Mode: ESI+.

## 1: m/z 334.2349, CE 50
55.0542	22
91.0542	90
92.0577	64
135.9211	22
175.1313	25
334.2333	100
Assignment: The ion is C18H33NNaO3+. Another ion of the same compound would help confirm this. RT 0.8 min.
Peak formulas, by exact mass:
- 55.0542: C4H7+
- 91.0542: C7H7+
- 334.2333: C18H33NNaO3+ (precursor)

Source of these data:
Sample origin: Escherichia coli
Instrument: Thermo Orbitrap Exploris 240
This injection: strain: clinical isolate; dose: 4x MIC; time: 4 h; material: culture supernatant
Title: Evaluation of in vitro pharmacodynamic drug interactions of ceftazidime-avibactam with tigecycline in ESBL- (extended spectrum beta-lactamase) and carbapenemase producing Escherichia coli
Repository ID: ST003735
